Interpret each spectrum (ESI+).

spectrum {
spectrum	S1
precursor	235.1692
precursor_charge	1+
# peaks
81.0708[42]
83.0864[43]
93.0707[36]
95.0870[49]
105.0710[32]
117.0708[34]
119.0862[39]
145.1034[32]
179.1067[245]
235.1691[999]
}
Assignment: Composition C15H23O2+; not identified further. tR 0.2 min.
Peak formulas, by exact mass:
81.0708 = C6H9+
83.0864 = C6H11+
93.0707 = C7H9+
105.0710 = C8H9+
117.0708 = C9H9+
119.0862 = C9H11+
179.1067 = C11H15O2+ loss of C4H8
235.1691 = C15H23O2+ precursor

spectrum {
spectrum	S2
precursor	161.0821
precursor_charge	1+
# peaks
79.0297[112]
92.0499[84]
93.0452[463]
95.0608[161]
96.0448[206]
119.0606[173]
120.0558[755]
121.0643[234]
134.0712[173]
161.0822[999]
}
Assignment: Composition C8H9N4+; not identified further. tR 0.3 min.
Peak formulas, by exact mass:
79.0297 = C4H3N2+ loss of C4H6N2
92.0499 = C6H6N+ loss of C2H3N3
93.0452 = C5H5N2+ loss of C3H4N2
95.0608 = C5H7N2+ loss of C3H2N2
119.0606 = C7H7N2+ loss of CH2N2
120.0558 = C6H6N3+ loss of C2H3N
121.0643 = C6H7N3+•
134.0712 = C7H8N3+ loss of HCN
161.0822 = C8H9N4+ precursor

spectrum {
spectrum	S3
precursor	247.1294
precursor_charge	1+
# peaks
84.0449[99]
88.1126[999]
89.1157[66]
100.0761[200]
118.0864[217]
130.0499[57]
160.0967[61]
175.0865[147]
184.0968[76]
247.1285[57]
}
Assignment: Ion C10H19N2O5+, likely [M+H]+ of C10H18N2O5; structure open. tR 0.5 min.
Peak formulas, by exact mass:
84.0449 = C4H6NO+
88.1126 = C5H14N+
100.0761 = C5H10NO+
118.0864 = C5H12NO2+
130.0499 = C5H8NO3+
160.0967 = C7H14NO3+ loss of C3H5NO2
175.0865 = C10H11N2O+ loss of H8O4
184.0968 = C9H14NO3+ loss of CH5NO2
247.1285 = C10H19N2O5+ precursor

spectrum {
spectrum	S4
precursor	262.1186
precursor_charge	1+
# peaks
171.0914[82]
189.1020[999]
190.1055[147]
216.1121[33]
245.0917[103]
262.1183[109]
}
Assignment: Ion C13H16N3O3+, likely [M+H]+ of C13H15N3O3; structure open. tR 0.5 min.
Peak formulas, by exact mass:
171.0914 = C11H11N2+ loss of C2H5NO3
189.1020 = C11H13N2O+ loss of C2H3NO2
245.0917 = C13H13N2O3+ loss of NH3
262.1183 = C13H16N3O3+ precursor

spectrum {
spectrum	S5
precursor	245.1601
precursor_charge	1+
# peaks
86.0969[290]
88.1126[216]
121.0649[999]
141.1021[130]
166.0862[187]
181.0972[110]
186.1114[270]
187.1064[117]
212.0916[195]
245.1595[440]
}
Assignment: Formula C10H20N4O3 ([M+H]+), rings plus double bonds: 3. No structure assigned. tR 0.5 min.
Peak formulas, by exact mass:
86.0969 = C5H12N+
88.1126 = C5H14N+
121.0649 = C8H9O+
141.1021 = C7H13N2O+
166.0862 = C9H12NO2+ loss of CH9N3O
181.0972 = C9H13N2O2+ loss of CH8N2O
245.1595 = C10H21N4O3+ precursor

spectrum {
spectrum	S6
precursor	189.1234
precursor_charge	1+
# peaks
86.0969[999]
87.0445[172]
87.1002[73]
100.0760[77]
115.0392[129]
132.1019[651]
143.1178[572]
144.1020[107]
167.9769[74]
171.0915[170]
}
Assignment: Ion C8H17N2O3+, likely [M+H]+ of C8H16N2O3; structure open. Likely class: Carboxylic acids and derivatives. tR 0.5 min.
Chance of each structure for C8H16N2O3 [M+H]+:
Gly-Ile, CCC(C)C(NC(=O)CN)C(=O)O (17%)
Gly-Leu, CC(C)CC(NC(=O)CN)C(=O)O (9%)
something else (74%)
Peak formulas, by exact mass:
86.0969 = C5H12N+
87.0445 = C4H7O2+
100.0760 = C5H10NO+ loss of C3H7NO2
115.0392 = C5H7O3+ loss of C3H10N2
132.1019 = C6H14NO2+ loss of C2H3NO
143.1178 = C7H15N2O+ loss of CH2O2
144.1020 = C7H14NO2+ loss of CH3NO

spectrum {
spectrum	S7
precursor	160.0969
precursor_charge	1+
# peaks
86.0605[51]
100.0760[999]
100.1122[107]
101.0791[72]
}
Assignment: Ion C7H14NO3+, likely [M+H]+ of C7H13NO3; structure open. tR 0.6 min.
Peak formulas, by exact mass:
86.0605 = C4H8NO+ loss of C3H6O2
100.0760 = C5H10NO+ loss of C2H4O2

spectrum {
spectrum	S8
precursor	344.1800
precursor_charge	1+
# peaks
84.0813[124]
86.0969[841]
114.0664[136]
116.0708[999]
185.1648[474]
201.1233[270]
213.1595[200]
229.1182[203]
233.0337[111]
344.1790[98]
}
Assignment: Ion C15H26N3O6+, likely [M+H]+ of C15H25N3O6; structure open. tR 0.6 min.
Peak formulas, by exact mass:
84.0813 = C5H10N+
86.0969 = C5H12N+
114.0664 = C4H8N3O+
116.0708 = C5H10NO2+
185.1648 = C10H21N2O+
201.1233 = C9H17N2O3+
213.1595 = C11H21N2O2+
229.1182 = C10H17N2O4+
344.1790 = C15H26N3O6+ precursor

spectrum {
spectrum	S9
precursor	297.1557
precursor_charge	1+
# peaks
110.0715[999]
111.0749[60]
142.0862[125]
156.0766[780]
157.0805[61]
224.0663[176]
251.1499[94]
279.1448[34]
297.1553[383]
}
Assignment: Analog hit: C4:0 N-Acyl Histidine | CCCC(=O)NC(Cc1c[nH]cn1)C(=O)O | [M+H]+ | delta +71.0371 | +C3H5NO. Likely C13H20N4O4, observed as [M+H]+. Treat the relationship as a lead only. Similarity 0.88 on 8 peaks. tR 0.6 min.
Peak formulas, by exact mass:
110.0715 = C5H8N3+
142.0862 = C7H12NO2+
156.0766 = C6H10N3O2+
251.1499 = C12H19N4O2+ loss of CH2O2
279.1448 = C13H19N4O3+ loss of H2O
297.1553 = C13H21N4O4+ precursor

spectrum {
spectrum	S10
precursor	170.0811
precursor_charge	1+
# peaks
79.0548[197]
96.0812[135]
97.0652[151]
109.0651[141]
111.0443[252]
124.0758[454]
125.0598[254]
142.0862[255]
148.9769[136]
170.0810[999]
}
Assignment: Composition C8H12NO3+; not identified further. tR 0.6 min.
Peak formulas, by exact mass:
79.0548 = C6H7+ loss of C2H5NO3
96.0812 = C6H10N+ loss of C2H2O3
97.0652 = C6H9O+ loss of C2H3NO2
109.0651 = C7H9O+ loss of CH3NO2
111.0443 = C6H7O2+ loss of C2H5NO
124.0758 = C7H10NO+ loss of CH2O2
125.0598 = C7H9O2+ loss of CH3NO
142.0862 = C7H12NO2+ loss of CO
170.0810 = C8H12NO3+ precursor

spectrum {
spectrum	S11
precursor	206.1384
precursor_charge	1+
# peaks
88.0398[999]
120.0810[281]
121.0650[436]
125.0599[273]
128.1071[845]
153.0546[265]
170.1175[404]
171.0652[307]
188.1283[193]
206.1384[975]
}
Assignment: Composition C9H20NO4+; not identified further. tR 0.6 min.
Peak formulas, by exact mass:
88.0398 = C3H6NO2+
120.0810 = C8H10N+ loss of CH10O4
121.0650 = C8H9O+ loss of CH11NO3
125.0599 = C7H9O2+ loss of C2H11NO2
128.1071 = C7H14NO+ loss of C2H6O3
170.1175 = C9H16NO2+ loss of 2 H2O
188.1283 = C9H18NO3+ loss of H2O
206.1384 = C9H20NO4+ precursor

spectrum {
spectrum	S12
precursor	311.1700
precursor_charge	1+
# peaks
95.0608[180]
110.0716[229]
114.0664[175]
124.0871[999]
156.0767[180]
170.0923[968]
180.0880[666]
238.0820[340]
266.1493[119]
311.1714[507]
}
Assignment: Ion C14H23N4O4+, likely [M+H]+ of C14H22N4O4; structure open. tR 0.6 min.
Peak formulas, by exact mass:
95.0608 = C5H7N2+
110.0716 = C5H8N3+
114.0664 = C4H8N3O+
124.0871 = C6H10N3+
156.0767 = C6H10N3O2+
170.0923 = C7H12N3O2+
238.0820 = C10H12N3O4+ loss of C4H11N
266.1493 = C13H20N3O3+ loss of CH3NO
311.1714 = C14H23N4O4+ precursor

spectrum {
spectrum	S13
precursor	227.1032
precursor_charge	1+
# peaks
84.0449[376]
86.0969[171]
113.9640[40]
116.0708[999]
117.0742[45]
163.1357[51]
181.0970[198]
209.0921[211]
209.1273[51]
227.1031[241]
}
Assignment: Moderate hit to PyroGlu-Pro, OC(=O)C1CCCN1C(=O)C1CCC(=O)N1; C10H14N2O4 as [M+H]+. The formula is firmer than the structure. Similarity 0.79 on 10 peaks. tR 0.6 min.
Peak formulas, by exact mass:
84.0449 = C4H6NO+
86.0969 = C5H12N+
116.0708 = C5H10NO2+
181.0970 = C9H13N2O2+ loss of CH2O2
209.0921 = C10H13N2O3+ loss of H2O
227.1031 = C10H15N2O4+ precursor

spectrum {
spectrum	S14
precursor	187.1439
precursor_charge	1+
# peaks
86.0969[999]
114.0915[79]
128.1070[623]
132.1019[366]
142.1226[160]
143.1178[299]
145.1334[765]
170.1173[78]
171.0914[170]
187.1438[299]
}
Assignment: [M+H]+ of C9H18N2O2. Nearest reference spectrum N-(5-acetamidopentyl)acetamide, CC(=O)NCCCCCNC(C)=O; the fit is partial, so an isomer is as likely. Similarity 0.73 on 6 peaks. tR 0.6 min.
Peak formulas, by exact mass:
86.0969 = C5H12N+
128.1070 = C7H14NO+ loss of C2H5NO
145.1334 = C7H17N2O+ loss of C2H2O
187.1438 = C9H19N2O2+ precursor

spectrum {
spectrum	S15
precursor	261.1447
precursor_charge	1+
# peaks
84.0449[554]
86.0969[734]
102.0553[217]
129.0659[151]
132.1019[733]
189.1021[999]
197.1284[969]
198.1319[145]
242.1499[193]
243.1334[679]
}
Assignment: Ion C11H21N2O5+, likely [M+H]+ of C11H20N2O5; structure open. tR 0.6 min.
Chance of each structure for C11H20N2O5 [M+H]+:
glutamylisoleucine, CCC(C)C(NC(=O)C(N)CCC(=O)O)C(=O)O (43%)
Glu-Leu, CC(C)CC(NC(=O)C(N)CCC(=O)O)C(=O)O (3%)
gamma-Glu-Ile, CCC(C)C(NC(=O)CCC(N)C(=O)O)C(=O)O (3%)
something else (51%)
Peak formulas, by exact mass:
84.0449 = C4H6NO+
86.0969 = C5H12N+
102.0553 = C4H8NO2+
129.0659 = C5H9N2O2+
132.1019 = C6H14NO2+
189.1021 = C11H13N2O+ loss of H8O4
197.1284 = C10H17N2O2+ loss of CH2O2 + H2O
243.1334 = C11H19N2O4+ loss of H2O

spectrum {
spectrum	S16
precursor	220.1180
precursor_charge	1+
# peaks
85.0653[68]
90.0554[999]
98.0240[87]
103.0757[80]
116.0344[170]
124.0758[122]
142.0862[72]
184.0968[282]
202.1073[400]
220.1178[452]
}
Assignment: Neutral formula C9H17NO5 ([M+H]+); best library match pantothenic acid, SMILES C(CC(=O)O)NC(=O)C(O)C(C)(C)CO. tR 0.6 min.
Peak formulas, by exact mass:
85.0653 = C5H9O+
90.0554 = C3H8NO2+
98.0240 = C4H4NO2+
103.0757 = C5H11O2+
116.0344 = C4H6NO3+
124.0758 = C7H10NO+ loss of C2H8O4
142.0862 = C7H12NO2+ loss of C2H6O3
184.0968 = C9H14NO3+ loss of 2 H2O
202.1073 = C9H16NO4+ loss of H2O
220.1178 = C9H18NO5+ precursor

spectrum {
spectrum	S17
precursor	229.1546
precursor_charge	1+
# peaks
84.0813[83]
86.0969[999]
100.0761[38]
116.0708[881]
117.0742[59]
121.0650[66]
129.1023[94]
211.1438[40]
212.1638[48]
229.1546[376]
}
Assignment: Ion C11H21N2O3+, likely [M+H]+ of C11H20N2O3; structure open. tR 0.6 min.
Chance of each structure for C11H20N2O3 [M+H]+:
H-Ile-Pro-OH, CCC(C)C(N)C(=O)N1CCCC1C(=O)O (18%)
Leucylproline, CC(C)CC(N)C(=O)N1CCCC1C(=O)O (14%)
something else (68%)
Peak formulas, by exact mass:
84.0813 = C5H10N+
86.0969 = C5H12N+
116.0708 = C5H10NO2+
121.0650 = C8H9O+
129.1023 = C6H13N2O+
211.1438 = C11H19N2O2+ loss of H2O
229.1546 = C11H21N2O3+ precursor

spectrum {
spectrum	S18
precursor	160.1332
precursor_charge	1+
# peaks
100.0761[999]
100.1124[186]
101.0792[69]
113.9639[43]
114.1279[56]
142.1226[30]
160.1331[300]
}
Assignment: Composition C8H18NO2+; not identified further. tR 0.6 min.
Peak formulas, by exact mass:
100.0761 = C5H10NO+ loss of C3H8O
100.1124 = C6H14N+ loss of C2H4O2
114.1279 = C7H16N+ loss of CH2O2
160.1331 = C8H18NO2+ precursor

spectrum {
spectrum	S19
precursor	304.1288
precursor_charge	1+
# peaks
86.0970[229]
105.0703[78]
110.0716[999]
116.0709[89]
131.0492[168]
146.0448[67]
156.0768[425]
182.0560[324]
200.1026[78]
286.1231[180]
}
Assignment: Ion C15H18N3O4+, likely [M+H]+ of C15H17N3O4; structure open. tR 0.6 min.
Chance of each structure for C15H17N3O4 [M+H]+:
O=C(CC(O)c1ccccc1)NC(Cc1cnc[nH]1)C(=O)O (in silico) (15%)
something else (85%)
Peak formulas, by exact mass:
86.0970 = C5H12N+
105.0703 = C8H9+
110.0716 = C5H8N3+
116.0709 = C5H10NO2+
131.0492 = C9H7O+
146.0448 = C5H8NO4+
156.0768 = C6H10N3O2+
182.0560 = C7H8N3O3+
200.1026 = C8H14N3O3+

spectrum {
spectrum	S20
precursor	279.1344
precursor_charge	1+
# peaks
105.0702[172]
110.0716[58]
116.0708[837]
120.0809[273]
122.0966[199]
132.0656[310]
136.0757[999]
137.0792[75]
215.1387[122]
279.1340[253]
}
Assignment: Ion C14H19N2O4+, likely [M+H]+ of C14H18N2O4; structure open. tR 0.7 min.
Chance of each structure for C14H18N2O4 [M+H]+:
tyrosyl-proline, NC(Cc1ccc(O)cc1)C(=O)N1CCCC1C(=O)O (13%)
NC(Cc1ccccc1)C(=O)N1CC(O)CC1C(=O)O (11%)
something else (76%)
Peak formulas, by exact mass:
105.0702 = C8H9+
116.0708 = C5H10NO2+
120.0809 = C8H10N+
122.0966 = C8H12N+
132.0656 = C5H10NO3+
136.0757 = C8H10NO+
279.1340 = C14H19N2O4+ precursor

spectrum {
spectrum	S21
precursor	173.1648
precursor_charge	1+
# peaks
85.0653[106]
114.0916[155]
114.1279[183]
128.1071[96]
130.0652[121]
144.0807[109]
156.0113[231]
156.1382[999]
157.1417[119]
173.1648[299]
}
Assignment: Ion C9H21N2O+, likely [M+H]+ of C9H20N2O; structure open. Likely class: Carboximidic acids and derivatives. tR 0.7 min.
Peak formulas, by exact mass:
85.0653 = C5H9O+ loss of C4H12N2
114.0916 = C6H12NO+ loss of C3H9N
114.1279 = C7H16N+ loss of C2H5NO
128.1071 = C7H14NO+ loss of C2H7N
156.1382 = C9H18NO+ loss of NH3
173.1648 = C9H21N2O+ precursor

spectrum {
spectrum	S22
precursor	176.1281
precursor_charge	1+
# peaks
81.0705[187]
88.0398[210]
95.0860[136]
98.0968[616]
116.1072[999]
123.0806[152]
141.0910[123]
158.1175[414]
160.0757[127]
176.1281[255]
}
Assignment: Ion C8H18NO3+, likely [M+H]+ of C8H17NO3; structure open. tR 0.7 min.
Chance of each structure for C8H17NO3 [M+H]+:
CCCCC(O)C(N)CC(=O)O (in silico) (5%)
Statine, CC(C)CC(N)C(O)CC(=O)O (5%)
something else (90%)
Peak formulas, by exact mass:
81.0705 = C6H9+ loss of C2H9NO3
88.0398 = C3H6NO2+ loss of C5H12O
95.0860 = C7H11+ loss of CH7NO3
98.0968 = C6H12N+ loss of C2H6O3
116.1072 = C6H14NO+ loss of C2H4O2
123.0806 = C8H11O+ loss of 2 H2O + NH3
141.0910 = C8H13O2+ loss of H2O + NH3
158.1175 = C8H16NO2+ loss of H2O
176.1281 = C8H18NO3+ precursor

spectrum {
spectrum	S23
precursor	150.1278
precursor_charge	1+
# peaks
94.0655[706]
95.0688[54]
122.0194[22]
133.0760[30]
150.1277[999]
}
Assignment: Composition C10H16N+; not identified further. tR 0.7 min.
Peak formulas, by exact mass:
94.0655 = C6H8N+ loss of C4H8
150.1277 = C10H16N+ precursor

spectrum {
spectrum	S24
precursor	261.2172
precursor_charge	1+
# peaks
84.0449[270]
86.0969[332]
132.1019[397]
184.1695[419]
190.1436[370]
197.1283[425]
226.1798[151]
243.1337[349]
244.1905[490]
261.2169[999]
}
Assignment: Composition C13H29N2O3+; not identified further. tR 0.7 min.
Peak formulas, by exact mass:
84.0449 = C4H6NO+
86.0969 = C5H12N+
132.1019 = C6H14NO2+
184.1695 = C11H22NO+ loss of C2H7NO2
190.1436 = C9H20NO3+ loss of C4H9N
226.1798 = C13H24NO2+ loss of H2O + NH3
244.1905 = C13H26NO3+ loss of NH3
261.2169 = C13H29N2O3+ precursor

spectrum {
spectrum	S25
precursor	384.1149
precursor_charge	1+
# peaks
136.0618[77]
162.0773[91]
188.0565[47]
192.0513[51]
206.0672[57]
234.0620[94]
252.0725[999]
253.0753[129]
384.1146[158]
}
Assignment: [M+H]+, C14H17N5O8, O=C(O)CC(Nc1ncnc2c1ncn2C1OC(CO)C(O)C1O)C(=O)O, S-N6-succinyladenosine [level 2] Stereochemistry is not determined. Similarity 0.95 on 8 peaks. tR 0.7 min.
Peak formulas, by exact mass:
136.0618 = C5H6N5+ protonated adenine
252.0725 = C9H10N5O4+
384.1146 = C14H18N5O8+ precursor

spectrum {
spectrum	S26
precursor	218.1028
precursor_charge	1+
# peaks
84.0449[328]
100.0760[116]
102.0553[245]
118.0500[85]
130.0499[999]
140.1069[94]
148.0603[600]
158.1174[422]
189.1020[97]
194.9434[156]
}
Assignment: Ion C9H16NO5+, likely [M+H]+ of C9H15NO5; structure open. tR 0.7 min.
Chance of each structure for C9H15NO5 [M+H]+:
2-(butanoylamino)pentanedioic acid, CCCC(=O)NC(CCC(=O)O)C(=O)O (18%)
something else (82%)
Peak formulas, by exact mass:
84.0449 = C4H6NO+
100.0760 = C5H10NO+
102.0553 = C4H8NO2+
118.0500 = C4H8NO3+
130.0499 = C5H8NO3+ loss of C4H8O2
140.1069 = C8H14NO+ loss of CH2O4
148.0603 = C5H10NO4+ loss of C4H6O

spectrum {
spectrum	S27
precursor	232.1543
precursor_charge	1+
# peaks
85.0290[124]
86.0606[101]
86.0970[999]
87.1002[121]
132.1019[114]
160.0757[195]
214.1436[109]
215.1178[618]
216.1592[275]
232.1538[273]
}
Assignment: Composition C11H22NO4+; not identified further. tR 0.8 min.
Peak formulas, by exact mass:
85.0290 = C4H5O2+
86.0606 = C4H8NO+
86.0970 = C5H12N+
132.1019 = C6H14NO2+
214.1436 = C11H20NO3+ loss of H2O
232.1538 = C11H22NO4+ precursor

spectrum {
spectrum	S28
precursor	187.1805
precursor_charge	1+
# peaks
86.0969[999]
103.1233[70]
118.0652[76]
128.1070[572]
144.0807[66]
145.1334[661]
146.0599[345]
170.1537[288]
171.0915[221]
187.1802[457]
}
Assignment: Ion C10H23N2O+, likely [M+H]+ of C10H22N2O; structure open. tR 0.8 min.
Peak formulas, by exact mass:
86.0969 = C5H12N+
103.1233 = C5H15N2+ loss of C5H8O
128.1070 = C7H14NO+ loss of C3H9N
145.1334 = C7H17N2O+ loss of C3H6
170.1537 = C10H20NO+ loss of NH3
187.1802 = C10H23N2O+ precursor

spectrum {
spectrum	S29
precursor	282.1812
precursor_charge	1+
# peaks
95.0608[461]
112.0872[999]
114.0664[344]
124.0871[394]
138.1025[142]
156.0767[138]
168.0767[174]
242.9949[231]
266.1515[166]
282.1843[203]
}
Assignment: Ion C14H24N3O3+, likely [M+H]+ of C14H23N3O3; structure open. tR 0.9 min.
Peak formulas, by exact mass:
95.0608 = C5H7N2+
112.0872 = C5H10N3+
114.0664 = C4H8N3O+
124.0871 = C6H10N3+
138.1025 = C7H12N3+
156.0767 = C6H10N3O2+
168.0767 = C7H10N3O2+
266.1515 = C13H20N3O3+ loss of CH4
282.1843 = C14H24N3O3+ precursor

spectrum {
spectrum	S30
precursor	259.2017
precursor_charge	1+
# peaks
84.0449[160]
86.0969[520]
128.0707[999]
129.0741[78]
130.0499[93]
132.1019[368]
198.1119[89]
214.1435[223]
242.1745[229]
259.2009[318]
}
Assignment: Tentative composition C13H27N2O3+. tR 0.9 min.
Peak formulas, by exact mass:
84.0449 = C4H6NO+
86.0969 = C5H12N+
128.0707 = C6H10NO2+
130.0499 = C5H8NO3+
132.1019 = C6H14NO2+
214.1435 = C11H20NO3+ loss of C2H7N
242.1745 = C13H24NO3+ loss of NH3
259.2009 = C13H27N2O3+ precursor

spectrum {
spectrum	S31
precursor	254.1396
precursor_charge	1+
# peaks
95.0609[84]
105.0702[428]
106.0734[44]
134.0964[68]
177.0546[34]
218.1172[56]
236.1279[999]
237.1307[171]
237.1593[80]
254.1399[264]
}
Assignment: Ion C13H20NO4+, likely [M+H]+ of C13H19NO4; structure open. tR 0.9 min.
Peak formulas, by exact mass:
105.0702 = C8H9+
134.0964 = C9H12N+
218.1172 = C13H16NO2+ loss of 2 H2O
236.1279 = C13H18NO3+ loss of H2O
254.1399 = C13H20NO4+ precursor

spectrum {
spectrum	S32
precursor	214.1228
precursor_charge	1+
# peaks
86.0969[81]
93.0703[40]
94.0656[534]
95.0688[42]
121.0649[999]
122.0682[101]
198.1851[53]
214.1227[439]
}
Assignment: Composition C14H16NO+; not identified further. tR 0.9 min.
Peak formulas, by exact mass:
93.0703 = C7H9+
94.0656 = C6H8N+
121.0649 = C8H9O+ loss of C6H7N
214.1227 = C14H16NO+ precursor

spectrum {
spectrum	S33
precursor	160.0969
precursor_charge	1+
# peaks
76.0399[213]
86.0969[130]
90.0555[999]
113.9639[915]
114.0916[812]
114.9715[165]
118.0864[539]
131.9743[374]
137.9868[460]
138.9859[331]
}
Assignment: Composition C7H14NO3+; not identified further. tR 0.9 min.
Peak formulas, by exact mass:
76.0399 = C2H6NO2+ loss of C5H8O
86.0969 = C5H12N+ loss of C2H2O3
90.0555 = C3H8NO2+ loss of C4H6O
114.0916 = C6H12NO+ loss of CH2O2
118.0864 = C5H12NO2+ loss of C2H2O

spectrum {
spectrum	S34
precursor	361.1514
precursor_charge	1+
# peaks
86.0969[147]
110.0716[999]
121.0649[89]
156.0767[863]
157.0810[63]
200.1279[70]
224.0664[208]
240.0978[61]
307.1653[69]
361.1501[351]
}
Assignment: Ion C17H21N4O5+, likely [M+H]+ of C17H20N4O5; structure open. tR 1.0 min.
Peak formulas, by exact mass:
86.0969 = C5H12N+
110.0716 = C5H8N3+
121.0649 = C8H9O+
156.0767 = C6H10N3O2+
224.0664 = C9H10N3O4+
240.0978 = C10H14N3O4+
361.1501 = C17H21N4O5+ precursor

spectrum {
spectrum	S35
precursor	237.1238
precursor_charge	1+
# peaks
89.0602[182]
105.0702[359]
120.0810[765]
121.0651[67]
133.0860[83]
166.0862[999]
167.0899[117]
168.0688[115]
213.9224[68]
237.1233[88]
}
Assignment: Ion C12H17N2O3+, likely [M+H]+ of C12H16N2O3; structure open. tR 1.0 min.
Chance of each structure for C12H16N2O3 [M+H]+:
2-[[2-(methylamino)acetyl]amino]-3-phenylpropanoic acid, CNCC(=O)NC(Cc1ccccc1)C(=O)O (in silico) (19%)
beta-Ala-Phe, NCCC(=O)NC(Cc1ccccc1)C(=O)O (4%)
something else (77%)
Peak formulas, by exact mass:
105.0702 = C8H9+
120.0810 = C8H10N+
121.0651 = C8H9O+
166.0862 = C9H12NO2+ loss of C3H5NO
168.0688 = C11H8N2+•
237.1233 = C12H17N2O3+ precursor

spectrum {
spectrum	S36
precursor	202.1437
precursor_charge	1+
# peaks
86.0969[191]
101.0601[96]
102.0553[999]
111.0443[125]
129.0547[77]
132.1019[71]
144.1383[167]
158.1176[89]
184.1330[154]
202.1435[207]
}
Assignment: Ion C10H20NO3+, likely [M+H]+ of C10H19NO3; structure open. tR 1.0 min.
Peak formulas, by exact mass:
86.0969 = C5H12N+
101.0601 = C5H9O2+
102.0553 = C4H8NO2+
111.0443 = C6H7O2+ loss of C4H13NO
129.0547 = C6H9O3+ loss of C4H11N
132.1019 = C6H14NO2+ loss of C4H6O
144.1383 = C8H18NO+ loss of C2H2O2
158.1176 = C8H16NO2+ loss of C2H4O
184.1330 = C10H18NO2+ loss of H2O
202.1435 = C10H20NO3+ precursor

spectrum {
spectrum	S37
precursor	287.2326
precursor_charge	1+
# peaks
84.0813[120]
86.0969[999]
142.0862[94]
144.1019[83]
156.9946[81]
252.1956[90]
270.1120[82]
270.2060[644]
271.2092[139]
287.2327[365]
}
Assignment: Ion C15H31N2O3+, likely [M+H]+ of C15H30N2O3; structure open. tR 1.0 min.
Peak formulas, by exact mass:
84.0813 = C5H10N+
86.0969 = C5H12N+
142.0862 = C7H12NO2+
144.1019 = C7H14NO2+
252.1956 = C15H26NO2+ loss of H2O + NH3
270.2060 = C15H28NO3+ loss of NH3
287.2327 = C15H31N2O3+ precursor

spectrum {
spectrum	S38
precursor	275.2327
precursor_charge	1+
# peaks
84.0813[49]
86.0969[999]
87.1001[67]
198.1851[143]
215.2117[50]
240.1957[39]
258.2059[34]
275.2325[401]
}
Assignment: Ion C14H31N2O3+, likely [M+H]+ of C14H30N2O3; structure open. tR 1.0 min.
Peak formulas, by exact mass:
84.0813 = C5H10N+
86.0969 = C5H12N+
198.1851 = C12H24NO+ loss of C2H7NO2
215.2117 = C12H27N2O+ loss of C2H4O2
275.2325 = C14H31N2O3+ precursor

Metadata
Source given for the study: Homo sapiens
Mass spectrometer: Q Exactive
Study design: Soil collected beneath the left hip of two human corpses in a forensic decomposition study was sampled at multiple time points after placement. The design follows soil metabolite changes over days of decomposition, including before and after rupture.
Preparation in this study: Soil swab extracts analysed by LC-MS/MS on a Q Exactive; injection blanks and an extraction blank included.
Sample metadata: time: 14 days since placement; setting: pine forest; material: soil beneath corpse left hip; health: post rupture; treatment: corpse decomposition
Data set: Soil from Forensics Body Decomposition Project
Tags: Corpse, Swab, Decomposition
